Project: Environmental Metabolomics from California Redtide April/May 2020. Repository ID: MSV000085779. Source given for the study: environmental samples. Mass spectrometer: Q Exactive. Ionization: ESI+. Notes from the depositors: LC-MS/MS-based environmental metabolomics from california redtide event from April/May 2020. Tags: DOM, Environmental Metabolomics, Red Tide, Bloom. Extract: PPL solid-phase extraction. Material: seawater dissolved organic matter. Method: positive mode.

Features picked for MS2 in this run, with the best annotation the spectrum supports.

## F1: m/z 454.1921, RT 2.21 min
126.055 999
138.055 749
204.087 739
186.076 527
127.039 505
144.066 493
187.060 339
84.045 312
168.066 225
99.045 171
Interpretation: Ion formula C18H32NO12+; adduct and structure open. Class: Organooxygen compounds.
Assigned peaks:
- 204.087: C8H14NO5+
- 187.060: C8H11O5+
- 186.076: C8H12NO4+
- 168.066: C8H10NO3+
- 144.066: C6H10NO3+
- 138.055: C7H8NO2+
- 127.039: C6H7O3+
- 126.055: C6H8NO2+
- 99.045: C5H7O2+
- 84.045: C4H6NO+

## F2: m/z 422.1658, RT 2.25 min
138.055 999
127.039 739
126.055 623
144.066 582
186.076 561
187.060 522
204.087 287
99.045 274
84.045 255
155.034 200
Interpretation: Ion formula C17H28NO11+; adduct and structure open.
Assigned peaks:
- 204.087: C8H14NO5+
- 187.060: C8H11O5+
- 186.076: C8H12NO4+
- 155.034: C7H7O4+
- 144.066: C6H10NO3+
- 138.055: C7H8NO2+
- 127.039: C6H7O3+
- 126.055: C6H8NO2+
- 99.045: C5H7O2+
- 84.045: C4H6NO+

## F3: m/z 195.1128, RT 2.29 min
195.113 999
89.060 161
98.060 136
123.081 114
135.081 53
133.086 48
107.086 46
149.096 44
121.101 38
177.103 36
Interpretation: Ion formula C10H15N2O2+; adduct and structure open.
Assigned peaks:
- 195.113: C10H15N2O2+ (precursor)
- 177.103: C10H13N2O+ (H2O lost)
- 107.086: C8H11+ (C2H4N2O2 lost)
- 98.060: C5H8NO+ (C5H7NO lost)

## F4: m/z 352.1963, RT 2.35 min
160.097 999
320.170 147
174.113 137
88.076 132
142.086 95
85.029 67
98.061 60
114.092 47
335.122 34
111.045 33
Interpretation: C15H30NO8+; most likely C15H29NO8 as [M+H]+. No structure assigned. Class: Organooxygen compounds.
Assigned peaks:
- 174.113: C8H16NO3+
- 160.097: C7H14NO3+
- 142.086: C7H12NO2+
- 114.092: C6H12NO+
- 98.061: C5H8NO+
- 88.076: C4H10NO+
- 85.029: C4H5O2+

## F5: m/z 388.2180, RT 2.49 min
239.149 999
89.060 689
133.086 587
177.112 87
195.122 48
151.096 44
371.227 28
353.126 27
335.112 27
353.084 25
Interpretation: C15H34NO10+; most likely C15H30O10 as [M+NH4]+. No structure assigned.
Assigned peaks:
- 239.149: C10H23O6+
- 195.122: C8H19O5+
- 177.112: C8H17O4+
- 151.096: C6H15O4+
- 89.060: C4H9O2+

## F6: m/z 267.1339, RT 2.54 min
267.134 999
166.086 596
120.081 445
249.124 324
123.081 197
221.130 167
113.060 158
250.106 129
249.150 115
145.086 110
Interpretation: C13H19N2O4+; most likely C13H18N2O4 as [M+H]+. No structure assigned.
Assigned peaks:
- 267.134: C13H19N2O4+ (precursor)
- 249.124: C13H17N2O3+ (H2O lost)
- 221.130: C12H17N2O2+ (CH2O2 lost)
- 166.086: C9H12NO2+
- 120.081: C8H10N+
- 113.060: C6H9O2+

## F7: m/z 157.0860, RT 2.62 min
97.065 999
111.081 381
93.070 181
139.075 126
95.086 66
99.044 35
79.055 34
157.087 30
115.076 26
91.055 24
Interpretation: C8H13O3+; most likely C8H12O3 as [M+H]+. No structure assigned.
Assigned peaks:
- 157.087: C8H13O3+ (precursor)
- 139.075: C8H11O2+ (H2O lost)
- 111.081: C7H11O+ (CH2O2 lost)
- 97.065: C6H9O+ (C2H4O2 lost)
- 95.086: C7H11+ (CH2O3 lost)
- 93.070: C7H9+ (CH2O2 + H2O lost)
Possible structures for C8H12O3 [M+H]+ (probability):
- 4-(3-oxobutyl)oxolan-2-one, CC(=O)CCC1COC(=O)C1 (0.14)
- 5-(3-oxobutyl)oxolan-2-one, CC(=O)CCC1CCC(=O)O1 (0.07)
- 5,5-dimethyl-3,3a,6,6a-tetrahydrofuro[3,2-b]furan-2-one, CC1(C)CC2OC(=O)CC2O1 (0.06)
- not listed (0.73)

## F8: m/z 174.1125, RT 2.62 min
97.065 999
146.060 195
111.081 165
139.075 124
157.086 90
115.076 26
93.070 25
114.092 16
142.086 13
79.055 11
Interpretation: C8H16NO3+; most likely C8H12O3 as [M+NH4]+. No structure assigned.
Assigned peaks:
- 157.086: C8H13O3+ (NH3 lost)
- 139.075: C8H11O2+ (H2O + NH3 lost)
- 111.081: C7H11O+ (CH5NO2 lost)
- 97.065: C6H9O+ (C2H7NO2 lost)

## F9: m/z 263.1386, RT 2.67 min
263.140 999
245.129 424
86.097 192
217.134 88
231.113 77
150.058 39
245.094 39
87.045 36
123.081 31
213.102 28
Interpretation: Ion formula probably C14H19N2O3+.
Assigned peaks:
- 263.140: C14H19N2O3+ (precursor)
- 245.129: C14H17N2O2+ (H2O lost)
- 231.113: C13H15N2O2+ (CH4O lost)
- 217.134: C13H17N2O+ (CH2O2 lost)
- 213.102: C13H13N2O+ (CH6O2 lost)
- 87.045: C4H7O2+
- 86.097: C5H12N+

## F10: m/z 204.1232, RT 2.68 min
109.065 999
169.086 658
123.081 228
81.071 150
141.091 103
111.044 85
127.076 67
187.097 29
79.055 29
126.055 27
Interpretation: C9H18NO4+; most likely C9H14O4 as [M+NH4]+. No structure assigned.
Assigned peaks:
- 169.086: C9H13O3+ (H2O + NH3 lost)
- 141.091: C8H13O2+ (CH5NO2 lost)
- 127.076: C7H11O2+ (C2H7NO2 lost)
- 111.044: C6H7O2+ (C3H11NO2 lost)
- 109.065: C7H9O+ (C2H9NO3 lost)
- 81.071: C6H9+
Possible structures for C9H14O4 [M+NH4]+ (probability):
- 3-(2,2-dimethyl-5-oxooxolan-3-yl)propanoic acid, CC1(C)OC(=O)CC1CCC(=O)O (0.06)
- 3-hydroxy-5,5-dimethyl-3-(2-oxopropyl)oxolan-2-one, CC(=O)CC1(O)CC(C)(C)OC1=O (0.04)
- not listed (0.90)

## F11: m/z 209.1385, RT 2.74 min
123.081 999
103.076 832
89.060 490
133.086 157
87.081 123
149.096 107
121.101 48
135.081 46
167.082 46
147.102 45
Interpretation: C9H21O5+; most likely C9H20O5 as [M+H]+. No structure assigned.
Assigned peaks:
- 147.102: C7H15O3+ (C2H6O2 lost)
- 103.076: C5H11O2+
- 89.060: C4H9O2+
- 87.081: C5H11O+
Possible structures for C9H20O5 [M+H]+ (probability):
- COCCOCCOCCOCCO (0.30)
- not listed (0.70)

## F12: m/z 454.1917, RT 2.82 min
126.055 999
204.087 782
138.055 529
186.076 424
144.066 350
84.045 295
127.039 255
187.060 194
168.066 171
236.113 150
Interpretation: C18H32NO12+; most likely C18H31NO12 as [M+H]+. No structure assigned.
Assigned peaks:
- 236.113: C9H18NO6+
- 204.087: C8H14NO5+
- 187.060: C8H11O5+
- 186.076: C8H12NO4+
- 168.066: C8H10NO3+
- 144.066: C6H10NO3+
- 138.055: C7H8NO2+
- 127.039: C6H7O3+
- 126.055: C6H8NO2+
- 84.045: C4H6NO+

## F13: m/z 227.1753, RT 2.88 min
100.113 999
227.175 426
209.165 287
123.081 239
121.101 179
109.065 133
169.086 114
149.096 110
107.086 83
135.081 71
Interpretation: Ion formula C12H23N2O2+; adduct and structure open.
Assigned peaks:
- 227.175: C12H23N2O2+ (precursor)
- 209.165: C12H21N2O+ (H2O lost)
- 149.096: C10H13O+ (C2H10N2O lost)
- 109.065: C7H9O+
- 107.086: C8H11+
- 100.113: C6H14N+

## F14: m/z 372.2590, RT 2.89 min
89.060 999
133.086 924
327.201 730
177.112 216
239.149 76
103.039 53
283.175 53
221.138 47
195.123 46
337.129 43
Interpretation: C16H38NO8+; most likely C16H34O8 as [M+NH4]+. No structure assigned.
Assigned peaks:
- 239.149: C10H23O6+
- 195.123: C8H19O5+
- 177.112: C8H17O4+
- 103.039: C4H7O3+
- 89.060: C4H9O2+
Possible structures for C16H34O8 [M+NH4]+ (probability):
- CCOCCOCCOCCOCCOCCOCCOCCO (0.20)
- not listed (0.80)

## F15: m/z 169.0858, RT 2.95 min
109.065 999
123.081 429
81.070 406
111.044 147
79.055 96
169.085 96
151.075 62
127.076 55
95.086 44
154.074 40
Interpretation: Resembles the [M+H-H2O]+ spectrum of Vanylglycol (COc1cc(C(O)CO)ccc1O, m/z 167.0703); the precursor differs by +H2. 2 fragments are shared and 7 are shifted. Ion formula C9H13O3+. The scaffold is a hypothesis.
Assigned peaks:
- 169.085: C9H13O3+ (precursor)
- 151.075: C9H11O2+ (H2O lost)
- 127.076: C7H11O2+ (C2H2O lost)
- 111.044: C6H7O2+ (C3H6O lost)
- 109.065: C7H9O+ (C2H4O2 lost)
- 81.070: C6H9+ (C3H4O3 lost)
- 79.055: C6H7+ (C3H6O3 lost)

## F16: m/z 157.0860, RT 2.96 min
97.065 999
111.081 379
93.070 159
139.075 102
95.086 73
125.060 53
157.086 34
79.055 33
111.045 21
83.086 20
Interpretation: C8H13O3+; most likely C8H12O3 as [M+H]+. No structure assigned. Class: Lactones.
Assigned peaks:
- 157.086: C8H13O3+ (precursor)
- 139.075: C8H11O2+ (H2O lost)
- 125.060: C7H9O2+ (CH4O lost)
- 111.081: C7H11O+ (CH2O2 lost)
- 97.065: C6H9O+ (C2H4O2 lost)
- 95.086: C7H11+ (CH2O3 lost)
- 93.070: C7H9+ (CH2O2 + H2O lost)
Possible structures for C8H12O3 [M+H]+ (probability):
- 4-(3-oxobutyl)oxolan-2-one, CC(=O)CCC1COC(=O)C1 (0.14)
- 5-(3-oxobutyl)oxolan-2-one, CC(=O)CCC1CCC(=O)O1 (0.07)
- 5,5-dimethyl-3,3a,6,6a-tetrahydrofuro[3,2-b]furan-2-one, CC1(C)CC2OC(=O)CC2O1 (0.06)
- not listed (0.73)

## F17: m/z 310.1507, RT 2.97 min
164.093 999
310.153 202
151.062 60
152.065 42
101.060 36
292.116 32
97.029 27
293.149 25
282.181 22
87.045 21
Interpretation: Ion formula C13H20N5O4+; adduct and structure open.
Assigned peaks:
- 310.153: C13H20N5O4+ (precursor)
- 164.093: C7H10N5+
- 151.062: C6H7N4O+

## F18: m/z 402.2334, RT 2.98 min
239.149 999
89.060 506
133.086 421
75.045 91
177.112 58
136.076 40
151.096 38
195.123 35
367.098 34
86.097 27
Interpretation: C16H36NO10+; most likely C16H32O10 as [M+NH4]+. No structure assigned. Class: Organooxygen compounds.
Assigned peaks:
- 239.149: C10H23O6+
- 177.112: C8H17O4+
- 89.060: C4H9O2+
- 75.045: C3H7O2+

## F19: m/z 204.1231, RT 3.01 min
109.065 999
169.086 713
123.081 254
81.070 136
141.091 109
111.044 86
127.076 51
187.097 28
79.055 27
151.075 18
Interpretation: C9H18NO4+; most likely C9H14O4 as [M+NH4]+. No structure assigned.
Assigned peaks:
- 169.086: C9H13O3+ (H2O + NH3 lost)
- 141.091: C8H13O2+ (CH5NO2 lost)
- 127.076: C7H11O2+ (C2H7NO2 lost)
- 111.044: C6H7O2+ (C3H11NO2 lost)
- 109.065: C7H9O+ (C2H9NO3 lost)
- 81.070: C6H9+
Possible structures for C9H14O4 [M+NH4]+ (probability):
- 3-(2,2-dimethyl-5-oxooxolan-3-yl)propanoic acid, CC1(C)OC(=O)CC1CCC(=O)O (0.06)
- 3-hydroxy-5,5-dimethyl-3-(2-oxopropyl)oxolan-2-one, CC(=O)CC1(O)CC(C)(C)OC1=O (0.04)
- not listed (0.90)

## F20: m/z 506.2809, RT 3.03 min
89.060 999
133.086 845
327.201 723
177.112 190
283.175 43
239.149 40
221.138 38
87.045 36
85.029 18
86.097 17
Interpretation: C20H44NO13+; most likely C20H40O13 as [M+NH4]+. No structure assigned. Class: Organooxygen compounds.
Assigned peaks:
- 283.175: C12H27O7+
- 177.112: C8H17O4+
- 89.060: C4H9O2+
Possible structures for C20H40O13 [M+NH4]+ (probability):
- OCCOCCOCCOCCOCCOCCOCCOC1OC(CO)C(O)C(O)C1O (in silico) (0.20)
- not listed (0.80)
